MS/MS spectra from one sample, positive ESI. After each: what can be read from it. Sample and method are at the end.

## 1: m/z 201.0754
183.066 (1000) <C10H7N4+ (loss of H2O)>
127.053 (221)
126.044 (146)
129.044 (124) <C8H5N2+ (loss of C2H4N2O)>
128.049 (79) <C9H6N+ (loss of CH3N3O)>
184.069 (69)
155.058 (66)
201.075 (58) <C10H9N4O+ precursor>
103.054 (33)
131.058 (33)
130.037 (28)
84.959 (25)
128.950 (25)
Call: Ion C10H9N4O+, likely [M+H]+ of C10H8N4O; structure open. (p = 0.97). RT 138 s.
Possible structures for C10H8N4O [M+H]+ (probability): OCc1nnc2c3ccccc3cnn12 (42%); OCc1nc2c3ccccc3ncn2n1 (in silico) (5%); none of these (53%)

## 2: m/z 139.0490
93.044 (1000) <C5H5N2+ (loss of CH2O2)>
121.039 (658) <C6H5N2O+ (loss of H2O)>
137.045 (248)
110.035 (198)
119.034 (191)
139.049 (186)
95.059 (170) <C5H7N2+ (loss of CO2)>
66.035 (89) <C4H4N+ (loss of C2H3NO2)>
94.049 (51)
122.042 (47)
96.063 (37)
97.038 (35) <C4H5N2O+ (loss of C2H2O)>
82.039 (29)
81.044 (25)
92.023 (22)
95.025 (21)
68.046 (21)
Call: Tentative: Urocanic acid (C6H6N2O2, [M+H]+), O=C(O)C=Cc1c[nH]cn1, or a close isomer. Belongs to Azoles. RT 17 s.

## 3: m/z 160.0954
160.095 (1000) <C7H14NO3+ precursor>
88.075 (318) <C4H10NO+ (loss of C3H4O2)>
101.058 (123) <C5H9O2+ (loss of C2H5NO)>
86.096 (114) <C5H12N+ (loss of C2H2O3)>
83.049 (67) <C5H7O+ (loss of C2H7NO2)>
142.083 (47)
100.075 (37) <C5H10NO+ (loss of C2H4O2)>
70.065 (35) <C4H8N+ (loss of C3H6O3)>
98.095 (31) <C6H12N+ (loss of CH2O3)>
114.090 (25) <C6H12NO+ (loss of CH2O2)>
96.079 (24) <C6H10N+ (loss of CH2O2 + H2O)>
102.054 (20) <C4H8NO2+ (loss of C3H6O)>
82.062 (16)
97.026 (15) <C5H5O2+ (loss of C2H9NO)>
127.061 (13)
112.089 (11)
113.069 (11)
72.043 (10)
83.070 (10)
94.064 (9)
84.082 (9)
Call: Ion C7H14NO3+, likely [M+H]+ of C7H13NO3; structure open. (p = 0.83). RT 15 s.

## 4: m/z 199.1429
152.130 (1000)
109.075 (742) <C6H9N2+ (loss of C4H10O2)>
181.132 (673) <C10H17N2O+ (loss of H2O)>
153.137 (399) <C9H17N2+ (loss of CH2O2)>
138.078 (179)
151.122 (173) <C9H15N2+ (loss of CH4O2)>
122.082 (152)
110.079 (139)
137.106 (137) <C8H13N2+ (loss of C2H6O2)>
123.092 (131) <C7H11N2+ (loss of C3H8O2)>
199.141 (107) <C10H19N2O2+ precursor>
152.093 (84)
151.087 (73) <C8H11N2O+ (loss of C2H8O)>
95.058 (65)
182.135 (55)
138.114 (54)
121.074 (46) <C7H9N2+ (loss of C3H10O2)>
148.078 (37)
168.120 (32)
Call: Ion formula probably C10H19N2O2+. (p = 0.77). RT 26 s.

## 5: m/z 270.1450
211.097 (1000)
212.101 (145)
253.119 (107) <C15H18NaO2+ (loss of NH3)>
141.023 (58)
129.044 (43)
185.083 (38)
183.065 (37)
159.028 (26)
144.055 (22)
236.091 (21)
Call: The ion is C15H21NNaO2+. This ion alone may not settle the call. (p = 0.95). RT 157 s.

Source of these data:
Species: Homo sapiens
Mass spectrometer: maXis
Preparation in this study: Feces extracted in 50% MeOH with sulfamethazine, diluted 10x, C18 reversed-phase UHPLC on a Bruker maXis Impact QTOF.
This injection: extract: 50% methanol; method: C18 RP-UHPLC, Bruker maXis Impact; treatment: no buffer; material: feces; clinical group: HIV infection with opioid and methamphetamine addiction
Dataset: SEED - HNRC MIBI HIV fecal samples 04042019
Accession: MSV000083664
